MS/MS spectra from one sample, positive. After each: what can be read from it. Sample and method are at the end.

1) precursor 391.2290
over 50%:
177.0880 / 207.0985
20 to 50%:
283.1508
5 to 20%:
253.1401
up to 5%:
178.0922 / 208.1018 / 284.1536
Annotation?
Putatively Hexa(methoxymethyl)melamine (C15H30N6O6, [M+H]+): COCN(COC)c1nc(N(COC)COC)nc(N(COC)COC)n1. Belongs to Organonitrogen compounds. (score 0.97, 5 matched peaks). Observed at 4.4 min.
Annotated peaks: 177.0880 C7H9N6+; 207.0985 C8H11N6O+

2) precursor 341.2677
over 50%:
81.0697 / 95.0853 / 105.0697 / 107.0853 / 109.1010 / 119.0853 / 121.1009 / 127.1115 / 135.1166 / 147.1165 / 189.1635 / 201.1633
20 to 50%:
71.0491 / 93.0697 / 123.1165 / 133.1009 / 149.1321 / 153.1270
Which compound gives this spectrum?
Ion formula C20H37O4+; adduct and structure open. Observed at 4.4 min.
Annotated peaks: 71.0491 C4H7O+; 81.0697 C6H9+; 93.0697 C7H9+; 95.0853 C7H11+; 105.0697 C8H9+; 107.0853 C8H11+; 109.1010 C8H13+; 119.0853 C9H11+; 121.1009 C9H13+; 123.1165 C9H15+; 127.1115 C8H15O+; 133.1009 C10H13+; 135.1166 C10H15+; 147.1165 C11H15+; 149.1321 C11H17+; 153.1270 C10H17O+

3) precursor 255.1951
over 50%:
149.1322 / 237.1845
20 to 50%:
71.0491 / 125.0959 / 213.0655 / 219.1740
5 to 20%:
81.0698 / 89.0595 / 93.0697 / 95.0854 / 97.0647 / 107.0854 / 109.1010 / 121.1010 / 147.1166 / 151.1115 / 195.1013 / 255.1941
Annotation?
Ion formula C15H27O3+; adduct and structure open. Observed at 4.4 min.
Annotated peaks: 71.0491 C4H7O+; 81.0698 C6H9+; 93.0697 C7H9+; 95.0854 C7H11+; 97.0647 C6H9O+; 107.0854 C8H11+; 109.1010 C8H13+; 121.1010 C9H13+; 125.0959 C8H13O+; 149.1322 C11H17+; 151.1115 C10H15O+; 219.1740 C15H23O+ loss of 2 H2O; 237.1845 C15H25O2+ loss of H2O; 255.1941 C15H27O3+ (precursor)

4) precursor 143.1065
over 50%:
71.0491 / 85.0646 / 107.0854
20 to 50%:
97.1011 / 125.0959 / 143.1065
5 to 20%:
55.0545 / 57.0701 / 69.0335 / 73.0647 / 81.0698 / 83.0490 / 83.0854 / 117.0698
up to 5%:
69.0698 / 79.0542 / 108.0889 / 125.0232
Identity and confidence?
Ion formula C8H15O2+; adduct and structure open. Observed at 4.4 min.
Annotated peaks: 55.0545 C4H7+ loss of C4H8O2; 57.0701 C4H9+ loss of C4H6O2; 69.0335 C4H5O+ loss of C4H10O; 71.0491 C4H7O+ loss of C4H8O; 73.0647 C4H9O+ loss of C4H6O; 79.0542 C6H7+ loss of C2H8O2; 81.0698 C6H9+ loss of C2H6O2; 83.0490 C5H7O+ loss of C3H8O; 83.0854 C6H11+ loss of C2H4O2; 85.0646 C5H9O+ loss of C3H6O; 97.1011 C7H13+ loss of CH2O2; 107.0854 C8H11+ loss of 2 H2O; 125.0959 C8H13O+ loss of H2O; 143.1065 C8H15O2+ (precursor)

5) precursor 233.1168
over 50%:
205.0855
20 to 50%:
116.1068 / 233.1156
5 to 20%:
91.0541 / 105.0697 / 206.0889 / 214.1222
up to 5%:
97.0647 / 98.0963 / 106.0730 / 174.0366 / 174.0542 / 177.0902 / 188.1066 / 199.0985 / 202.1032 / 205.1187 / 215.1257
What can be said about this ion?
Ion formula C14H17O3+; adduct and structure open. May be an in-source fragment. Observed at 4.5 min.
Annotated peaks: 91.0541 C7H7+; 105.0697 C8H9+; 205.0855 C12H13O3+ loss of C2H4; 233.1156 C14H17O3+ (precursor)

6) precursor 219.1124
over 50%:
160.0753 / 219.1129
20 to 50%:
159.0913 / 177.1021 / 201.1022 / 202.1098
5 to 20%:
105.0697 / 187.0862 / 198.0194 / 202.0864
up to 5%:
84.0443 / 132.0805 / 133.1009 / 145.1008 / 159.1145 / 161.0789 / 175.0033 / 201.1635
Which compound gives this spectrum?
C12H15N2O2+; most likely C12H14N2O2 as [M+H]+. No structure assigned. Likely class: Indoles and derivatives. Observed at 4.5 min.
Annotated peaks: 84.0443 C4H6NO+; 105.0697 C8H9+; 132.0805 C9H10N+ loss of C3H5NO2; 133.1009 C10H13+ loss of C2H2N2O2; 145.1008 C11H13+ loss of CH2N2O2; 159.0913 C10H11N2+ loss of C2H4O2; 160.0753 C10H10NO+ loss of C2H5NO; 177.1021 C10H13N2O+ loss of C2H2O; 187.0862 C11H11N2O+ loss of CH4O; 201.1022 C12H13N2O+ loss of H2O; 202.0864 C12H12NO2+ loss of NH3; 202.1098 C12H14N2O+•; 219.1129 C12H15N2O2+ (precursor)

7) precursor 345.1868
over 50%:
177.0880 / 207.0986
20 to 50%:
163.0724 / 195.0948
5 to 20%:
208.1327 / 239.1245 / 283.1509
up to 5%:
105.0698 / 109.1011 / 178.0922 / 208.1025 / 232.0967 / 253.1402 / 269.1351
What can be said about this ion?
No confident match or formula. Observed at 4.5 min.

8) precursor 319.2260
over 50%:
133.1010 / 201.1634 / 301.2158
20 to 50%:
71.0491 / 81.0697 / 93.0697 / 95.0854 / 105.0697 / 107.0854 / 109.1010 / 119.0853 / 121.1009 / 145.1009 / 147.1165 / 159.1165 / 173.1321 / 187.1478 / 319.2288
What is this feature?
Ion formula C20H31O3+; adduct and structure open. Observed at 4.5 min.
Annotated peaks: 71.0491 C4H7O+; 81.0697 C6H9+; 93.0697 C7H9+; 95.0854 C7H11+; 105.0697 C8H9+; 107.0854 C8H11+; 109.1010 C8H13+; 119.0853 C9H11+; 121.1009 C9H13+; 133.1010 C10H13+; 145.1009 C11H13+; 147.1165 C11H15+; 159.1165 C12H15+; 173.1321 C13H17+; 187.1478 C14H19+; 201.1634 C15H21+; 301.2158 C20H29O2+ loss of H2O; 319.2288 C20H31O3+ (precursor)

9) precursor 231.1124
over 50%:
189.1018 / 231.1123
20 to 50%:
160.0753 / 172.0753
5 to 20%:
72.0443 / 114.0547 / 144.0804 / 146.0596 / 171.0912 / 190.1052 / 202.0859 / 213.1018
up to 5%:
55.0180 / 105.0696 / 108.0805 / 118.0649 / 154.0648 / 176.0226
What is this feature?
Ion formula C13H15N2O2+; adduct and structure open. Observed at 4.6 min.
Annotated peaks: 72.0443 C3H6NO+; 114.0547 C5H8NO2+; 118.0649 C8H8N+; 144.0804 C10H10N+ loss of C3H5NO2; 146.0596 C9H8NO+ loss of C4H7NO; 160.0753 C10H10NO+ loss of C3H5NO; 171.0912 C11H11N2+ loss of C2H4O2; 172.0753 C11H10NO+ loss of C2H5NO; 189.1018 C11H13N2O+ loss of C2H2O; 202.0859 C12H12NO2+ loss of CH3N; 213.1018 C13H13N2O+ loss of H2O; 231.1123 C13H15N2O2+ (precursor)

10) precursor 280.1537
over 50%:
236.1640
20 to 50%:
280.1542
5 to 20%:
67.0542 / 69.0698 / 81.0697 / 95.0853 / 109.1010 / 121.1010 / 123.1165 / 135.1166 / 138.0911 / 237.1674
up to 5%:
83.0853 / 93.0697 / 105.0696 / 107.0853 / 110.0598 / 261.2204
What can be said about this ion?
Ion formula C15H22NO4+; adduct and structure open. Observed at 4.6 min.
Annotated peaks: 67.0542 C5H7+; 69.0698 C5H9+; 81.0697 C6H9+; 93.0697 C7H9+; 95.0853 C7H11+; 105.0696 C8H9+; 107.0853 C8H11+; 109.1010 C8H13+; 110.0598 C6H8NO+; 121.1010 C9H13+; 123.1165 C9H15+; 135.1166 C10H15+; 138.0911 C8H12NO+; 236.1640 C14H22NO2+ loss of CO2; 280.1542 C15H22NO4+ (precursor)

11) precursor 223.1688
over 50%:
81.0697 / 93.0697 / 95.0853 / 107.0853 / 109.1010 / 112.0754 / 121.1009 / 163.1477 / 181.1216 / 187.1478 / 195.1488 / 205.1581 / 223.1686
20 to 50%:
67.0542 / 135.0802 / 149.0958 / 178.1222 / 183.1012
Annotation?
Ion formula C14H23O2+; adduct and structure open. Observed at 4.6 min.
Annotated peaks: 67.0542 C5H7+; 81.0697 C6H9+; 93.0697 C7H9+; 95.0853 C7H11+; 107.0853 C8H11+; 109.1010 C8H13+; 121.1009 C9H13+; 135.0802 C9H11O+ loss of C5H12O; 149.0958 C10H13O+ loss of C4H10O; 163.1477 C12H19+ loss of C2H4O2; 181.1216 C11H17O2+ loss of C3H6; 187.1478 C14H19+ loss of 2 H2O; 205.1581 C14H21O+ loss of H2O; 223.1686 C14H23O2+ (precursor)

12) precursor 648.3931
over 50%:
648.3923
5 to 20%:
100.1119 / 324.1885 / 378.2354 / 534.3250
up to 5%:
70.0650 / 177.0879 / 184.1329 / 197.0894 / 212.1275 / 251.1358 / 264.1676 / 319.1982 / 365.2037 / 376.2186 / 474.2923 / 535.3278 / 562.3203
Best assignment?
C31H55N5NaO8+; most likely C31H55N5O8 as [M+Na]+. No structure assigned. Likely class: Peptidomimetics. Observed at 4.6 min.
Annotated peaks: 70.0650 C4H8N+; 100.1119 C6H14N+; 177.0879 C9H14NaO2+; 184.1329 C10H18NO2+; 197.0894 C7H14N2NaO3+; 212.1275 C11H18NO3+; 251.1358 C11H20N2NaO3+; 264.1676 C12H23N3NaO2+; 319.1982 C16H28N2NaO3+; 324.1885 C14H27N3NaO4+; 365.2037 C17H30N2NaO5+; 378.2354 C18H33N3NaO4+; 534.3250 C25H45N5NaO6+; 562.3203 C26H45N5NaO7+ loss of C5H10O; 648.3923 C31H55N5NaO8+ (precursor)

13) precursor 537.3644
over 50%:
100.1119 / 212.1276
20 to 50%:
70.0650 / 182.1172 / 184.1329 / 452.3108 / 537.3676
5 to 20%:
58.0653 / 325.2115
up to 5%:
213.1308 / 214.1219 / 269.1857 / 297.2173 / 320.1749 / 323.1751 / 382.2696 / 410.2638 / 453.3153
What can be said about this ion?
C28H49N4O6+; most likely C28H48N4O6 as [M+H]+. No structure assigned. Likely class: Peptidomimetics. Observed at 4.6 min.
Annotated peaks: 58.0653 C3H8N+; 70.0650 C4H8N+; 100.1119 C6H14N+; 182.1172 C10H16NO2+; 184.1329 C10H18NO2+; 212.1276 C11H18NO3+; 214.1219 C14H16NO+; 297.2173 C16H29N2O3+; 325.2115 C17H29N2O4+; 382.2696 C20H36N3O4+; 410.2638 C21H36N3O5+; 452.3108 C24H42N3O5+ loss of C4H7NO; 537.3676 C28H49N4O6+ (precursor)

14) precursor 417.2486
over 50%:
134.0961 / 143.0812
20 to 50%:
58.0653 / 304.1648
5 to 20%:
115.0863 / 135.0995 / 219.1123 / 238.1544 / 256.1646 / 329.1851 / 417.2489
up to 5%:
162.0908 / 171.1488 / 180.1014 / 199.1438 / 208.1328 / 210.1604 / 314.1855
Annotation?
C22H33N4O4+; most likely C22H32N4O4 as [M+H]+. No structure assigned. Likely class: Carboxylic acids and derivatives. Observed at 4.6 min.
Annotated peaks: 58.0653 C3H8N+; 115.0863 C5H11N2O+; 134.0961 C9H12N+; 143.0812 C6H11N2O2+; 162.0908 C10H12NO+; 210.1604 C11H20N3O+; 219.1123 C12H15N2O2+; 238.1544 C12H20N3O2+; 256.1646 C12H22N3O3+; 304.1648 C16H22N3O3+; 314.1855 C18H24N3O2+; 329.1851 C19H25N2O3+ loss of C3H8N2O; 417.2489 C22H33N4O4+ (precursor)
Chance of each structure for C22H32N4O4 [M+H]+: CC(C)CC1N=C(O)C(C)N(C)C(=O)CN=C(O)C(Cc2ccccc2)N(C)C1=O: 14%; CC(C)CC1NC(=O)C(Cc2ccccc2)N(C)C(=O)CNC(=O)C(C)N(C)C1=O (in silico): 3%; something else: 83%

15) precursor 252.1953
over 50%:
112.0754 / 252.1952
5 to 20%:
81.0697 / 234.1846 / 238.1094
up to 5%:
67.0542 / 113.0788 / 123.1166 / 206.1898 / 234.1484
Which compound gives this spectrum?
Ion formula C15H26NO2+; adduct and structure open. Observed at 4.6 min.
Annotated peaks: 81.0697 C6H9+; 112.0754 C6H10NO+; 234.1846 C15H24NO+ loss of H2O; 252.1952 C15H26NO2+ (precursor)

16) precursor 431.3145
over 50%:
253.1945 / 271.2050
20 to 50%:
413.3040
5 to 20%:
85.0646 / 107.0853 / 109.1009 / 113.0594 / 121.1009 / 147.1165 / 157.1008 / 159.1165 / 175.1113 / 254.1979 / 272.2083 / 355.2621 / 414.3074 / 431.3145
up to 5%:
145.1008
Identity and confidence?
Ion formula C27H43O4+; adduct and structure open. Likely class: Steroids and steroid derivatives. Observed at 4.6 min.
Annotated peaks: 85.0646 C5H9O+; 107.0853 C8H11+; 109.1009 C8H13+; 113.0594 C6H9O2+; 121.1009 C9H13+; 145.1008 C11H13+; 147.1165 C11H15+; 157.1008 C12H13+; 159.1165 C12H15+; 175.1113 C12H15O+; 253.1945 C19H25+; 271.2050 C19H27O+; 355.2621 C24H35O2+ loss of C3H8O2; 413.3040 C27H41O3+ loss of H2O; 431.3145 C27H43O4+ (precursor)

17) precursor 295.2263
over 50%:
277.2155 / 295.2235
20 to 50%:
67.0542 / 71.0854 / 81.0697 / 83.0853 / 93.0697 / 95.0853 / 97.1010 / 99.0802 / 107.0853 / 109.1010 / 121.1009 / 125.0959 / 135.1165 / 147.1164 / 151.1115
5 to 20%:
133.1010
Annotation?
FA 18:3;O, C18H30O3, [M+H]+ (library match). The places of the oxygens and of any double bond are not determined. (fatty acid). Observed at 4.6 min.
Annotated peaks: 67.0542 C5H7+; 71.0854 C5H11+; 81.0697 C6H9+; 83.0853 C6H11+; 93.0697 C7H9+; 95.0853 C7H11+; 97.1010 C7H13+; 99.0802 C6H11O+; 107.0853 C8H11+; 109.1010 C8H13+; 121.1009 C9H13+; 125.0959 C8H13O+; 133.1010 C10H13+; 135.1165 C10H15+; 147.1164 C11H15+; 151.1115 C10H15O+; 277.2155 C18H29O2+ loss of H2O; 295.2235 C18H31O3+ (precursor)

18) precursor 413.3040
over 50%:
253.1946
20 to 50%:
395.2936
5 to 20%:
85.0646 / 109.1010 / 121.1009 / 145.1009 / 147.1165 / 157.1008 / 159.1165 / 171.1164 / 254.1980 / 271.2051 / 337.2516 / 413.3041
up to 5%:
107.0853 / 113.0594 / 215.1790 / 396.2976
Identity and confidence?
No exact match. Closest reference: diosgenin, CC1CCC2(OC1)OC1CC3C4CC=C5CC(O)CCC5(C)C4CCC3(C)C1C2C ([M+H-H2O]+ 397.3101), shifted by +15.9949 (+O). (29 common, 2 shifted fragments) That gives C27H41O3+. The scaffold is a hypothesis. Possibly an in-source product of scan 16. Observed at 4.6 min.
Annotated peaks: 107.0853 C8H11+; 109.1010 C8H13+; 121.1009 C9H13+; 145.1009 C11H13+; 147.1165 C11H15+; 157.1008 C12H13+; 159.1165 C12H15+; 171.1164 C13H15+; 215.1790 C16H23+; 253.1946 C19H25+; 271.2051 C19H27O+; 395.2936 C27H39O2+ loss of H2O; 413.3041 C27H41O3+ (precursor)

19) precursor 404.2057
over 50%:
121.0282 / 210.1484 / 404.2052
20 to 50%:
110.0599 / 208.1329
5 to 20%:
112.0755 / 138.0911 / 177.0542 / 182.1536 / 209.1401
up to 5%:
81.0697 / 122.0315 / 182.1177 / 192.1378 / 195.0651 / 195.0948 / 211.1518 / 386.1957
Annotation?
Ion formula C22H30NO6+; adduct and structure open. Observed at 4.7 min.
Annotated peaks: 110.0599 C6H8NO+; 112.0755 C6H10NO+; 121.0282 C7H5O2+; 138.0911 C8H12NO+; 177.0542 C10H9O3+; 182.1536 C11H20NO+; 208.1329 C12H18NO2+; 209.1401 C12H19NO2+•; 210.1484 C12H20NO2+; 386.1957 C22H28NO5+ loss of H2O; 404.2052 C22H30NO6+ (precursor)

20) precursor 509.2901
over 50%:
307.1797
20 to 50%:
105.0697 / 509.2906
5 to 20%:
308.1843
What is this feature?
No confident match or formula. Observed at 4.7 min.

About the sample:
Species: Alternaria
Acquired on: Q Exactive
Sample: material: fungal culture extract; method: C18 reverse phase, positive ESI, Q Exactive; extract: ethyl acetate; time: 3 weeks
Dataset: Chemical and Genetic Fungal Diversity
MassIVE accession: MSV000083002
